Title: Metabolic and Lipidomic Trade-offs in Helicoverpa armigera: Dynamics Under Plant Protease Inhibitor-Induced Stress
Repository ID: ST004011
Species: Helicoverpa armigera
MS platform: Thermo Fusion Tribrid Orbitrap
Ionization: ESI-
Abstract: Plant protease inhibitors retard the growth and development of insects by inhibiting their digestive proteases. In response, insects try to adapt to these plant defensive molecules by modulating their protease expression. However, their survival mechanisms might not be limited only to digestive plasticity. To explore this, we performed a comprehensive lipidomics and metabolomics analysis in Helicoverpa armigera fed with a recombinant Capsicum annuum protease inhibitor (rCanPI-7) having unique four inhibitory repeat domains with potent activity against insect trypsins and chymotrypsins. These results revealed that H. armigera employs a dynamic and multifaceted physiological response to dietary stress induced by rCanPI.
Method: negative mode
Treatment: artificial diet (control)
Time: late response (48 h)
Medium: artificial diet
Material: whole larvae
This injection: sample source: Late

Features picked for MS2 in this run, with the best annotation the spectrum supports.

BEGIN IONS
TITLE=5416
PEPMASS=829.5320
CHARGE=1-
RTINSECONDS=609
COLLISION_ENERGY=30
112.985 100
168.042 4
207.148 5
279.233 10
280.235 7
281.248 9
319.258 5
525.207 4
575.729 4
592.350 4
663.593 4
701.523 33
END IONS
The ion is C41H79N2NaO11P-. This ion alone may not settle the call. Confidence 0.93.
Assigned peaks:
- 112.985 C2H2NaO4-
- 207.148 C10H20N2NaO-
- 279.233 C18H31O2-
- 281.248 C18H33O2-
- 319.258 C16H35N2O4-

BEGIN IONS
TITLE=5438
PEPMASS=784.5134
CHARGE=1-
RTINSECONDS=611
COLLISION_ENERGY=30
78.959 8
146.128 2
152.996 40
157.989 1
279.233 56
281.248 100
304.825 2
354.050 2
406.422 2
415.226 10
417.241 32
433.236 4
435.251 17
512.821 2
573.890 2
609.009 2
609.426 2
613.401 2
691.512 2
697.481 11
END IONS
Head-group and chain ions give phosphatidylserine: PS 18:1_18:2, C42H76NO10P, [M-H]-. Double-bond positions are not determined.
Assigned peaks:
- 78.959 O3P-
- 152.996 C3H6O5P-
- 279.233 C18H31O2-
- 281.248 C18H33O2-
- 433.236 C21H38O7P-
- 435.251 C21H40O7P-
- 697.481 C39H70O8P- (C3H5NO2 lost)

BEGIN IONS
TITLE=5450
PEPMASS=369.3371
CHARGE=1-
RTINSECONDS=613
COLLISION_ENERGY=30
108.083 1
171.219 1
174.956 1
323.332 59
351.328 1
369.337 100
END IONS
The ion is C23H45O3-. Likely class: Fatty Acyls. Confidence 1.00.
Assigned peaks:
- 323.332 C22H43O- (CH2O2 lost)
- 369.337 C23H45O3- (precursor)

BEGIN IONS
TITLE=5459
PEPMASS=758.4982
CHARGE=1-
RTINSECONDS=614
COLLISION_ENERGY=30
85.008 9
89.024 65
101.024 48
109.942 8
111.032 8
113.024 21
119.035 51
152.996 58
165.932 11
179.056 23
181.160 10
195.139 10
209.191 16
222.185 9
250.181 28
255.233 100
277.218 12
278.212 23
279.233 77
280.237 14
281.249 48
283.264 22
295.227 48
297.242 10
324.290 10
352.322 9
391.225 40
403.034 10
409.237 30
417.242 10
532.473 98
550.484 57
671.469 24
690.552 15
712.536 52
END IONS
The ion is C40H73NO10P-. Likely class: Glycerophospholipids. Confidence 0.99.
Assigned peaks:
- 89.024 C3H5O3-
- 101.024 C4H5O3-
- 113.024 C5H5O3-
- 119.035 C4H7O4-
- 152.996 C3H6O5P-
- 179.056 C6H11O6-
- 181.160 C12H21O-
- 195.139 C12H19O2-
- 209.191 C14H25O-
- 222.185 C14H24NO-
- 250.181 C15H24NO2-
- 255.233 C16H31O2-
- 277.218 C18H29O2-
- 278.212 C17H28NO2-
- 279.233 C18H31O2-
- 281.249 C18H33O2-
- 283.264 C18H35O2-
- 295.227 C18H31O3-
- 297.242 C18H33O3-
- 324.290 C20H38NO2-
- 352.322 C22H42NO2-
- 391.225 C19H36O6P-
- 417.242 C21H38O6P-
- 532.473 C34H62NO3-
- 550.484 C34H64NO4-

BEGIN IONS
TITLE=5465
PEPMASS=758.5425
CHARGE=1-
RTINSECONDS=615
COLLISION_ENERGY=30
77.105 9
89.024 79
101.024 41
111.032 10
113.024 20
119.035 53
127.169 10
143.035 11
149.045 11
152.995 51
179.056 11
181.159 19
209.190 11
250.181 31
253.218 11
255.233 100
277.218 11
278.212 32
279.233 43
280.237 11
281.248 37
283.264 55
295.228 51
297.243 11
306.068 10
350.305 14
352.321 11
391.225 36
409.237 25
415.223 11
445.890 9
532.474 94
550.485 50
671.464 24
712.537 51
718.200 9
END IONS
The ion is C41H76NO11-. Confidence 0.92.
Assigned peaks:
- 89.024 C3H5O3-
- 101.024 C4H5O3-
- 111.032 C5H5NO2-•
- 113.024 C5H5O3-
- 119.035 C4H7O4-
- 143.035 C6H7O4-
- 149.045 C5H9O5-
- 179.056 C6H11O6-
- 181.159 C12H21O-
- 209.190 C14H25O-
- 250.181 C15H24NO2-
- 253.218 C16H29O2-
- 255.233 C16H31O2-
- 277.218 C18H29O2-
- 278.212 C17H28NO2-
- 279.233 C18H31O2-
- 281.248 C18H33O2-
- 283.264 C18H35O2-
- 295.228 C18H31O3-
- 297.243 C18H33O3-
- 350.305 C22H40NO2-
- 352.321 C22H42NO2-
- 391.225 C26H31O3-
- 409.237 C26H33O4-
- 415.223 C20H33NO8-•
- 532.474 C34H62NO3-
- 550.485 C34H64NO4-
- 671.464 C36H65NO10-•
- 712.537 C40H74NO9- (CH2O2 lost)

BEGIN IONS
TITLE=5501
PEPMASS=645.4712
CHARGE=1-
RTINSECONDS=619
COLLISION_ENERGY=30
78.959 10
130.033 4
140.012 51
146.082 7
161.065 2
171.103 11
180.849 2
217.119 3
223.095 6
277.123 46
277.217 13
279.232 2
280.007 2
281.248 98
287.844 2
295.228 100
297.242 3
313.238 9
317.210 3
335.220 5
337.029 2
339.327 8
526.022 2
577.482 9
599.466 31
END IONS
The ion is C37H66NaO7-. Likely class: Fatty Acyls. This ion alone may not settle the call. Confidence 0.98.
Assigned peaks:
- 140.012 C6H4O4-•
- 171.103 C9H15O3-
- 223.095 C10H16NaO4-
- 277.217 C18H29O2-
- 281.248 C18H33O2-
- 295.228 C18H31O3-
- 313.238 C18H33O4-
- 335.220 C18H32NaO4-
- 339.327 C22H43O2-
- 599.466 C36H64NaO5- (CH2O2 lost)

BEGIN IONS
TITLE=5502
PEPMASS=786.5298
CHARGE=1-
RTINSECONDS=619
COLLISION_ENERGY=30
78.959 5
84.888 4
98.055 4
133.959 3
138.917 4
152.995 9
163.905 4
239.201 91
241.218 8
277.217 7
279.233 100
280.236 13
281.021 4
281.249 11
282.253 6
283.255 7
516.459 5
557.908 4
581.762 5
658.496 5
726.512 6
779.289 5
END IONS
PC 15:1_18:2, C41H76NO8P, [M+HCOO]-; phosphatidylcholine by its class-specific fragments.
Assigned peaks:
- 78.959 O3P-
- 152.995 C3H6O5P-
- 239.201 C15H27O2-
- 241.218 C15H29O2-
- 277.217 C18H29O2-
- 279.233 C18H31O2-
- 281.021 C12H10O6P-
- 281.249 C18H33O2-
- 658.496 C40H69NO4P-

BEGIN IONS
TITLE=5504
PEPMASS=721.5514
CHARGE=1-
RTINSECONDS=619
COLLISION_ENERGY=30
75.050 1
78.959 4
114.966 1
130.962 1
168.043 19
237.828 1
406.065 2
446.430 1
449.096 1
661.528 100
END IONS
Fragments are those of a sphingomyelin. Mass fits SM 32:0;O2, C37H77N2O6P, as [M+HCOO]-.
Assigned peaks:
- 168.043 C4H11NO4P-
- 661.528 C36H74N2O6P- (C2H4O2 lost)

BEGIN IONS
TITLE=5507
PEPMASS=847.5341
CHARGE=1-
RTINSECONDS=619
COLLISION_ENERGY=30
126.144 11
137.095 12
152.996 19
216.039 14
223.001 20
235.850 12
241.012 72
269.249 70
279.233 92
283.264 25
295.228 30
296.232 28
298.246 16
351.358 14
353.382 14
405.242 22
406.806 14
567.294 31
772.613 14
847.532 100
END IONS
Fragments are those of a phosphatidylinositol. Mass fits PI 17:0_18:2, C44H81O13P, as [M-H]-. Chain lengths come from the fragments; sn-positions and double-bond positions are open.
Assigned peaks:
- 152.996 C3H6O5P-
- 223.001 C6H8O7P-
- 241.012 C6H10O8P-
- 269.249 C17H33O2-
- 279.233 C18H31O2-
- 283.264 C18H35O2-
- 295.228 C18H31O3-
- 567.294 C26H48O11P-
- 847.532 C44H80O13P- (precursor)

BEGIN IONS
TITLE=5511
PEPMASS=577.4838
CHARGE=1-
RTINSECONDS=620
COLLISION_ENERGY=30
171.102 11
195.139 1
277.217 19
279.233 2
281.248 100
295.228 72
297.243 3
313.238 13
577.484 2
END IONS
The ion is C36H65O5-. Likely class: Fatty Acyls. Confidence 1.00.
Assigned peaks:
- 171.102 C9H15O3-
- 277.217 C18H29O2-
- 281.248 C18H33O2-
- 295.228 C18H31O3-
- 313.238 C18H33O4-
- 577.484 C36H65O5- (precursor)

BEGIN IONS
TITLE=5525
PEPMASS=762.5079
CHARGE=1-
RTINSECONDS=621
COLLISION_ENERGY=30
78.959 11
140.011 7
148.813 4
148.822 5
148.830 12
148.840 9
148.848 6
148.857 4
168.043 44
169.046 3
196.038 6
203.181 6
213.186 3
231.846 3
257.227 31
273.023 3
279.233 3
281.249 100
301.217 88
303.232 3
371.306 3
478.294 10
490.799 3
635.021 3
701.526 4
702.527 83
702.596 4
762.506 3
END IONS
Level 3: PE 18:1_20:5 | C43H74NO8P | [M-H]-. Chain lengths come from the fragments; sn-positions and double-bond positions are open.
Assigned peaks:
- 78.959 O3P-
- 140.011 C2H7NO4P-
- 168.043 C4H11NO4P-
- 196.038 C5H11NO5P-
- 203.181 C15H23-
- 257.227 C19H29-
- 281.249 C18H33O2-
- 301.217 C20H29O2-
- 478.294 C23H45NO7P-
- 762.506 C43H73NO8P- (precursor)

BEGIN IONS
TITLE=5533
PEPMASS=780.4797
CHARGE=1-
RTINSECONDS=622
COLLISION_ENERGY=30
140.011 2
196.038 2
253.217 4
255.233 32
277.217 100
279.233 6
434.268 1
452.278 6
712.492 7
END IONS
[M-H+HCOONa]- of PE 34:3, C39H72NO8P. This ion alone may not settle the call. Confidence 0.93.
Assigned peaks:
- 253.217 C16H29O2-
- 255.233 C16H31O2-
- 277.217 C18H29O2-
- 279.233 C18H31O2-
